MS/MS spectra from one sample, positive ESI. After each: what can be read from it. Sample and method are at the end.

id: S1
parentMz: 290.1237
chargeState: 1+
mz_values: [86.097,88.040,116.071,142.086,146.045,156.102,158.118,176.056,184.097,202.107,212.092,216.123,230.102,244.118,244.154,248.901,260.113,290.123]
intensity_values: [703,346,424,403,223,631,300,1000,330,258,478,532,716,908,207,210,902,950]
assignment: ["C5H12N+","C3H6NO2+","C5H10NO2+ loss of C7H10O5","C7H12NO2+ loss of C5H8O5","C5H8NO4+ loss of C7H12O3","C8H14NO2+ loss of C4H6O5","C8H16NO2+ loss of C4H4O5","C6H10NO5+ loss of C6H10O2","C9H14NO3+ loss of C3H6O4","C9H16NO4+ loss of C3H4O3","C10H14NO4+ loss of C2H6O3","C10H18NO4+ loss of C2H2O3","C10H16NO5+ loss of C2H4O2","C11H18NO5+ loss of CH2O2",null,null,"C11H18NO6+ loss of CH2O","precursor"]
ID: Likely formula C12H19NO7 ([M+H]+, ion C12H20NO7+). Likely class: Carboxylic acids and derivatives. RT = 318 s

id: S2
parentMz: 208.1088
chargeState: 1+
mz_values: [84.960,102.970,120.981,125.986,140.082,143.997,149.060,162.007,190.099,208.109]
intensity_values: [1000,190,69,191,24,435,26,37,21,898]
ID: Unknown. RT = 320 s

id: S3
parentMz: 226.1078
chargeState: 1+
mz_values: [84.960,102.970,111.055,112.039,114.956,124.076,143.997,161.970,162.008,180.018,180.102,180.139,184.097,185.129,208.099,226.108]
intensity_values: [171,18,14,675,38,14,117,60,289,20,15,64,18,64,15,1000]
assignment: [null,null,null,"C5H6NO2+ loss of C6H10O2",null,null,null,null,null,null,null,null,null,null,null,"precursor"]
ID: Composition C11H16NO4+; not identified further. Another ion of the same compound would help confirm this. RT = 323 s

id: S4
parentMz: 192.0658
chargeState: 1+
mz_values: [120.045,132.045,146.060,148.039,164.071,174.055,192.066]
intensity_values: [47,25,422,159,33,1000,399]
assignment: ["C7H6NO+ loss of C3H4O2",null,"C9H8NO+ loss of CH2O2","C8H6NO2+ loss of C2H4O",null,"C10H8NO2+ loss of H2O","precursor"]
ID: Composition C10H10NO3+; not identified further. RT = 324 s

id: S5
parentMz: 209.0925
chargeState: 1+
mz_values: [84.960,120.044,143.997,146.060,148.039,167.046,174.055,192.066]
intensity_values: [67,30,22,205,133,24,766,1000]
assignment: [null,null,null,"C9H8NO+ loss of CH5NO2","C8H6NO2+ loss of C2H7NO",null,"C10H8NO2+ loss of H2O + NH3","C10H10NO3+ loss of NH3"]
ID: Composition C10H13N2O3+; not identified further. RT = 325 s

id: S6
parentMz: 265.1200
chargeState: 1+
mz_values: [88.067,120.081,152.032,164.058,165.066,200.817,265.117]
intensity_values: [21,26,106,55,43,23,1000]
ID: Unassigned. RT = 326 s

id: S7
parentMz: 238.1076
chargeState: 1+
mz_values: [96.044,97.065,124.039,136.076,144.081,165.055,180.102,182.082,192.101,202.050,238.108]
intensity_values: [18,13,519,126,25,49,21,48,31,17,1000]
assignment: [null,null,"C6H6NO2+ loss of C6H10O2","C8H10NO+ loss of C4H6O3","C10H10N+ loss of C2H6O4","C9H9O3+ loss of C3H7NO","C10H14NO2+ loss of C2H2O2","C9H12NO3+ loss of C3H4O","C11H14NO2+ loss of CH2O2",null,"precursor"]
ID: Likely formula C12H15NO4 ([M+H]+, ion C12H16NO4+). Likely class: Pyridines and derivatives. RT = 327 s

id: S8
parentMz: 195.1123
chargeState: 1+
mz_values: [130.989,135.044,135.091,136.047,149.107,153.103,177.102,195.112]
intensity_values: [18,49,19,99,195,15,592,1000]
assignment: [null,"C8H7O2+ loss of C2H8N2",null,null,"C9H13N2+ loss of CH2O2",null,"C10H13N2O+ loss of H2O","precursor"]
ID: Likely formula C10H14N2O2 ([M+H]+, ion C10H15N2O2+). RT = 328 s.
Structure candidates for C10H14N2O2 [M+H]+, most likely first: Cc1nc(C)c(CCC(=O)O)nc1C (in silico), p=14%; none of these, p=86%

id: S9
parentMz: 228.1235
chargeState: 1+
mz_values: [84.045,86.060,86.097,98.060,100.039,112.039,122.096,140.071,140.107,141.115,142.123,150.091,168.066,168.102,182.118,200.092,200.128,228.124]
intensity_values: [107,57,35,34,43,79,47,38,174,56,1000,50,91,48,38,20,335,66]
assignment: ["C4H6NO+ loss of C7H12O3","C4H8NO+ loss of C7H10O3",null,null,"C4H6NO2+ loss of C7H12O2","C5H6NO2+ loss of C6H12O2","C8H12N+ loss of C3H6O4",null,"C8H14NO+ loss of C3H4O3",null,"C8H16NO+ loss of C3H2O3","C9H12NO+ loss of C2H6O3","C8H10NO3+ loss of C3H8O","C9H14NO2+ loss of C2H4O2",null,null,"C10H18NO3+ loss of CO","precursor"]
ID: Composition C11H18NO4+; not identified further. RT = 328 s

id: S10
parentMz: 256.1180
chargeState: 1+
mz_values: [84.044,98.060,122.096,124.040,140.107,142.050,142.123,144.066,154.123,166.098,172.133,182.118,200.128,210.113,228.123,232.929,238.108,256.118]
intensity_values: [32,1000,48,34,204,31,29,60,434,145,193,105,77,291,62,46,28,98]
assignment: [null,"C5H8NO+ loss of C7H10O4","C8H12N+ loss of C4H6O5",null,"C8H14NO+ loss of C4H4O4",null,null,"C6H10NO3+ loss of C6H8O2","C9H16NO+ loss of C3H2O4",null,"C9H18NO2+ loss of C3O3","C10H16NO2+ loss of C2H2O3","C10H18NO3+ loss of C2O2","C11H16NO3+ loss of CH2O2","C11H18NO4+ loss of CO",null,null,"precursor"]
ID: Composition C12H18NO5+; not identified further. Likely class: Carboxylic acids and derivatives. RT = 328 s

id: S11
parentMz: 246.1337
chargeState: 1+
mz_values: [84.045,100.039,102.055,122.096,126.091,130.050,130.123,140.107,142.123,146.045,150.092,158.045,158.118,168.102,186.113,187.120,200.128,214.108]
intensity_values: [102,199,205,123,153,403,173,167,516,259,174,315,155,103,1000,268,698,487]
assignment: ["C4H6NO+ loss of C7H14O4","C4H6NO2+ loss of C7H14O3","C4H8NO2+ loss of C7H12O3","C8H12N+ loss of C3H8O5","C7H12NO+ loss of C4H8O4","C5H8NO3+ loss of C6H12O2","C7H16NO+ loss of C4H4O4","C8H14NO+ loss of C3H6O4","C8H16NO+ loss of C3H4O4","C5H8NO4+ loss of C6H12O","C9H12NO+ loss of C2H8O4","C6H8NO4+ loss of C5H12O","C8H16NO2+ loss of C3H4O3","C9H14NO2+ loss of C2H6O3","C9H16NO3+ loss of C2H4O2",null,"C10H18NO3+ loss of CH2O2","C10H16NO4+ loss of CH4O"]
ID: Composition C11H20NO5+; not identified further. RT = 329 s

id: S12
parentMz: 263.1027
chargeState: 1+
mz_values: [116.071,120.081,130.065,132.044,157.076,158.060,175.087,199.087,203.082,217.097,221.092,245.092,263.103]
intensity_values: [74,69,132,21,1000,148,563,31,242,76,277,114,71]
assignment: ["C5H10NO2+ loss of C8H5NO2","C8H10N+ loss of C5H5NO4","C9H8N+ loss of C4H7NO4",null,"C10H9N2+ loss of C3H6O4","C10H8NO+ loss of C3H7NO3","C10H11N2O+ loss of C3H4O3",null,"C11H11N2O2+ loss of C2H4O2","C12H13N2O2+ loss of CH2O2","C11H13N2O3+ loss of C2H2O","C13H13N2O3+ loss of H2O","precursor"]
ID: Likely formula C13H14N2O4 ([M+H]+, ion C13H15N2O4+). Likely class: Indoles and derivatives. RT = 329 s.
Structure candidates for C13H14N2O4 [M+H]+, most likely first: CC(=O)N1C(C(=O)O)CC2(O)c3ccccc3NC12, p=40%; 2-acetamido-3-(2-oxo-1,3-dihydroindol-3-yl)propanoic acid, CC(=O)NC(CC1C(=O)Nc2ccccc21)C(=O)O, p=16%; none of these, p=44%

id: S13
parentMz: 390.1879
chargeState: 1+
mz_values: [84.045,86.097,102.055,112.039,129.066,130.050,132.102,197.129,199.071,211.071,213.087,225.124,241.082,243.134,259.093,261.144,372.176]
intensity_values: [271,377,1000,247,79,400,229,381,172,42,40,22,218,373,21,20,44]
assignment: ["C4H6NO+","C5H12N+","C4H8NO2+","C5H6NO2+","C5H9N2O2+","C5H8NO3+","C6H14NO2+","C10H17N2O2+ loss of C6H11NO6","C8H11N2O4+ loss of C8H17NO4","C9H11N2O4+ loss of C7H17NO4","C9H13N2O4+ loss of C7H15NO4",null,"C10H13N2O5+ loss of C6H15NO3","C11H19N2O4+ loss of C5H9NO4",null,null,"C16H26N3O7+ loss of H2O"]
ID: Likely formula C16H27N3O8 ([M+H]+, ion C16H28N3O8+). RT = 329 s

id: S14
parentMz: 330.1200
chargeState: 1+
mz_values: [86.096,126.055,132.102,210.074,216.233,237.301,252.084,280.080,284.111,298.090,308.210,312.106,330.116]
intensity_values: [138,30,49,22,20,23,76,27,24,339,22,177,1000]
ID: Not annotated. RT = 331 s

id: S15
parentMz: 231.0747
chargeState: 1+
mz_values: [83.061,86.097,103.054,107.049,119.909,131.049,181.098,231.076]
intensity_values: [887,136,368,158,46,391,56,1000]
assignment: ["C4H7N2+ loss of C6H5NaO3",null,"C8H7+ loss of C2H5N2NaO3","C7H7O+ loss of C3H5N2NaO2",null,"C9H7O+ loss of CH5N2NaO2",null,"precursor"]
ID: Composition C10H12N2NaO3+; not identified further. Another ion of the same compound would help confirm this. RT = 331 s

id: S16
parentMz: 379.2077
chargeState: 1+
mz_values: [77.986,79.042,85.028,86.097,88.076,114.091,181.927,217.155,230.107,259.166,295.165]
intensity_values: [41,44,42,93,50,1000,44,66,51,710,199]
assignment: [null,null,"C4H5O2+","C5H12N+","C4H10NO+","C6H12NO+",null,"C10H21N2O3+ loss of C6H10O5",null,"C12H23N2O4+ loss of C4H8O4","C15H23N2O4+ loss of CH8O4"]
ID: Likely formula C16H30N2O8 ([M+H]+, ion C16H31N2O8+). Likely class: Carboxylic acids and derivatives. RT = 331 s

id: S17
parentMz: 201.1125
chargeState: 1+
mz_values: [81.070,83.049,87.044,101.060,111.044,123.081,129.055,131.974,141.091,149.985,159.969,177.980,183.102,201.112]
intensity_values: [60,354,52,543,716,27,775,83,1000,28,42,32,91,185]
assignment: ["C6H9+ loss of C4H8O4","C5H7O+ loss of C5H10O3","C4H7O2+ loss of C6H10O2","C5H9O2+ loss of C5H8O2","C6H7O2+ loss of C4H10O2",null,"C6H9O3+ loss of C4H8O",null,"C8H13O2+ loss of C2H4O2",null,null,null,"C10H15O3+ loss of H2O","precursor"]
ID: Composition C10H17O4+; not identified further. RT = 333 s

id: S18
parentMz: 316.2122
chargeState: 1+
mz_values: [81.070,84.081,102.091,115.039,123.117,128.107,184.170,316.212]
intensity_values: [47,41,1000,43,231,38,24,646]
assignment: ["C6H9+","C5H10N+","C5H12NO+","C5H7O3+","C9H15+ loss of C7H15NO5",null,null,"precursor"]
ID: Likely formula C16H29NO5 ([M+H]+, ion C16H30NO5+). Likely class: Fatty Acyls. RT = 334 s.
Structure candidates for C16H29NO5 [M+H]+, most likely first: COC(=O)CCC(=O)OCCN1C(C)(C)CC(O)CC1(C)C, p=11%; CC1(C)CC(OC(=O)CCCC(=O)O)CC(C)(C)N1CCO (in silico), p=3%; COC(=O)CCC(=O)OC1CC(C)(C)N(CCO)C(C)(C)C1 (in silico), p=3%; none of these, p=83%

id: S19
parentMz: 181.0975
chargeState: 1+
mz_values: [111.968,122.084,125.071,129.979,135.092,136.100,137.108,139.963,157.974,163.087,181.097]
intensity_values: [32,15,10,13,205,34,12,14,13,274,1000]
assignment: [null,null,null,null,"C8H11N2+ loss of CH2O2","C8H12N2+•","C8H13N2+ loss of CO2",null,null,"C9H11N2O+ loss of H2O","precursor"]
ID: Composition C9H13N2O2+; not identified further. RT = 335 s

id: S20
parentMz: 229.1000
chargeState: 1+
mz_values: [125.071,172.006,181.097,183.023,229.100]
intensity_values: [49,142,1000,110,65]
assignment: ["C6H9N2O+ loss of C4H8OS",null,"C9H13N2O2+ loss of CH4S",null,"precursor"]
ID: Likely formula C10H16N2O2S ([M+H]+, ion C10H17N2O2S+). RT = 335 s.
Structure candidates for C10H16N2O2S [M+H]+, most likely first: cyclo(methionylpropyl), CSCCC1NC(=O)C2CCCN2C1=O, p=34%; none of these, p=66%

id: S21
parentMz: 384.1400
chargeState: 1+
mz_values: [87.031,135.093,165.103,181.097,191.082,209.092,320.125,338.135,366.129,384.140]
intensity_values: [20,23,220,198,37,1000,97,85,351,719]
assignment: [null,null,"C9H13N2O+","C9H13N2O2+",null,"C10H13N2O3+ loss of C6H9NO5","C15H18N3O5+ loss of CH2O2 + H2O","C15H20N3O6+ loss of CH2O2","C16H20N3O7+ loss of H2O","precursor"]
ID: Level 4: C16H21N3O8 | [M+H]+. RT = 338 s

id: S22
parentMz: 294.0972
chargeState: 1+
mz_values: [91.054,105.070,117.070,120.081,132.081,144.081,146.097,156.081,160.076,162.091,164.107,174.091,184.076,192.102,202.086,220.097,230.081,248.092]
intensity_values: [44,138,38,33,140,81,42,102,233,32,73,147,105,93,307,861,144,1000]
assignment: ["C7H7+","C8H9+ loss of C6H7NO6",null,null,"C9H10N+ loss of C5H6O6","C10H10N+ loss of C4H6O6","C10H12N+ loss of C4H4O6","C11H10N+ loss of C3H6O6","C10H10NO+ loss of C4H6O5",null,"C10H14NO+ loss of C4H2O5","C11H12NO+ loss of C3H4O5","C12H10NO+ loss of C2H6O5","C11H14NO2+ loss of C3H2O4","C12H12NO2+ loss of C2H4O4","C12H14NO3+ loss of C2H2O3","C13H12NO3+ loss of CH2O2 + H2O","C13H14NO4+ loss of CH2O2"]
ID: Composition C14H16NO6+; not identified further. Likely class: Carboxylic acids and derivatives. RT = 339 s

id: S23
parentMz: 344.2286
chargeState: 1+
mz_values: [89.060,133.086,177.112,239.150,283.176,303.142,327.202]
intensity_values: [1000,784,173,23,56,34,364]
assignment: ["C4H9O2+","C6H13O3+","C8H17O4+ loss of C6H17NO4",null,"C12H27O7+ loss of C2H7NO",null,"C14H31O8+ loss of NH3"]
ID: heptaethylene glycol, OCCOCCOCCOCCOCCOCCOCCO; C14H30O8, [M+NH4]+. No standard was run. Likely class: Organooxygen compounds. RT = 339 s.
Structure candidates for C14H30O8 [M+NH4]+, most likely first: heptaethylene glycol, OCCOCCOCCOCCOCCOCCOCCO, p=96%; none of these, p=4%

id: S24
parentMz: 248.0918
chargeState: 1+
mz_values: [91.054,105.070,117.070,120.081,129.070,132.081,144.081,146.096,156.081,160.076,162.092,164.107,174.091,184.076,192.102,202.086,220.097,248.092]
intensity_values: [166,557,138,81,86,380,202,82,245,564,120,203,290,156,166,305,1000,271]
assignment: ["C7H7+ loss of C6H7NO4","C8H9+ loss of C5H5NO4","C9H9+ loss of C4H5NO4","C8H10N+ loss of C5H4O4","C10H9+ loss of C3H5NO4","C9H10N+ loss of C4H4O4","C10H10N+ loss of C3H4O4","C10H12N+ loss of C3H2O4","C11H10N+ loss of C2H4O4","C10H10NO+ loss of C3H4O3","C10H12NO+ loss of C3H2O3","C10H14NO+ loss of C3O3","C11H12NO+ loss of C2H2O3","C12H10NO+ loss of CH2O2 + H2O","C11H14NO2+ loss of C2O2","C12H12NO2+ loss of CH2O2","C12H14NO3+ loss of CO","precursor"]
ID: Composition C13H14NO4+; not identified further. RT = 339 s

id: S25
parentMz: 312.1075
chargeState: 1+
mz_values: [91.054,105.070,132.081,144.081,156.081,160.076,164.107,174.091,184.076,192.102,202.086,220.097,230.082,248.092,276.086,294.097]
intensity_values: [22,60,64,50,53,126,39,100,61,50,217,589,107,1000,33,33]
assignment: [null,"C8H9+","C9H10N+ loss of C5H8O7","C10H10N+ loss of C4H8O7","C11H10N+ loss of C3H8O7","C10H10NO+ loss of C4H8O6",null,"C11H12NO+ loss of C3H6O6","C12H10NO+ loss of C2H8O6","C11H14NO2+ loss of C3H4O5","C12H12NO2+ loss of C2H6O5","C12H14NO3+ loss of C2H4O4","C13H12NO3+ loss of CH6O4","C13H14NO4+ loss of CH2O2 + H2O",null,null]
ID: Composition C14H18NO7+; not identified further. Likely class: Carboxylic acids and derivatives. RT = 340 s

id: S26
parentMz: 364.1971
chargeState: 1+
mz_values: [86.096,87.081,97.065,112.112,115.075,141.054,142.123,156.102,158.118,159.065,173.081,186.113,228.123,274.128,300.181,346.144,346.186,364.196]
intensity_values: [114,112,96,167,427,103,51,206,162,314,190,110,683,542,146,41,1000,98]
assignment: ["C5H12N+","C5H11O+","C6H9O+","C7H14N+","C6H11O2+","C7H9O3+","C8H16NO+","C8H14NO2+","C8H16NO2+","C7H11O4+","C8H13O4+ loss of C8H17NO4","C9H16NO3+ loss of C7H14O5","C11H18NO4+ loss of C5H12O4","C12H20NO6+ loss of C4H10O2","C15H26NO5+ loss of CH2O2 + H2O",null,"C16H28NO7+ loss of H2O","precursor"]
ID: Likely formula C16H29NO8 ([M+H]+, ion C16H30NO8+). RT = 340 s

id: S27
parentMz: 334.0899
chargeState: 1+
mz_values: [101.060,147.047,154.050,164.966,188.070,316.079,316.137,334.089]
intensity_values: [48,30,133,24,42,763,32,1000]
assignment: ["C5H9O2+",null,"C7H8NO3+ loss of C7H9NaO4",null,"C11H10NO2+ loss of C3H7NaO5","C14H15NNaO6+ loss of H2O",null,"precursor"]
ID: Likely formula C14H17NO7 ([M+Na]+, ion C14H17NNaO7+). Likely class: Carboxylic acids and derivatives. Another ion of the same compound would help confirm this. RT = 341 s

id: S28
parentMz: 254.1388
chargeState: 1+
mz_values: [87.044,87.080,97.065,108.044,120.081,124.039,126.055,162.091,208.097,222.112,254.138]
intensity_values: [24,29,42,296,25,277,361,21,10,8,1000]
assignment: ["C4H7O2+ loss of C9H13NO2","C5H11O+ loss of C8H9NO3","C6H9O+ loss of C7H11NO3","C6H6NO+ loss of C7H14O3","C8H10N+ loss of C5H10O4","C6H6NO2+ loss of C7H14O2","C6H8NO2+ loss of C7H12O2","C10H12NO+ loss of C3H8O3",null,null,"precursor"]
ID: Composition C13H20NO4+; not identified further. RT = 341 s

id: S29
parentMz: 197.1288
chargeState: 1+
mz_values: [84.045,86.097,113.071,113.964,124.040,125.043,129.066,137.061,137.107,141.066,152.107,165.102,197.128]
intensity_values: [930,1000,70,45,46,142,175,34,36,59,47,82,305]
assignment: ["C4H6NO+ loss of C6H11NO","C5H12N+ loss of C5H5NO2","C5H9N2O+ loss of C5H8O",null,"C6H6NO2+ loss of C4H11N",null,"C5H9N2O2+ loss of C5H8",null,null,"C6H9N2O2+ loss of C4H8","C9H14NO+ loss of CH3NO","C9H13N2O+ loss of CH4O","precursor"]
ID: Composition C10H17N2O2+; not identified further. Likely class: Carboxylic acids and derivatives. RT = 342 s.
Structure candidates, most likely first: N-(2-hydroxy-3-methylbutyl)-5-oxopyrrolidine-2-carboxamide, CC(C)C(O)CNC(=O)C1CCC(=O)N1 as [M+H-H2O]+, p=6%; Fasoracetam, O=C1CCC(C(=O)N2CCCCC2)N1 as [M+H]+, p=6%; N-(3-hydroxypentyl)-5-oxopyrrolidine-2-carboxamide, CCC(O)CCNC(=O)C1CCC(=O)N1 as [M+H-H2O]+, p=3%; none of these, p=85%

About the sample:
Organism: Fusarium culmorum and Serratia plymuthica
MS platform: Q-Exactive
Preparation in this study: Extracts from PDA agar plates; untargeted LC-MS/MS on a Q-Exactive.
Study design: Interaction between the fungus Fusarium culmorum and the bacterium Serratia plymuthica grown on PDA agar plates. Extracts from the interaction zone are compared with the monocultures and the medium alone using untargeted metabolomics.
Sample: medium: PDA agar; treatment: co-culture interaction zone
Dataset: Fusarium - Serratia Interaction
Accession: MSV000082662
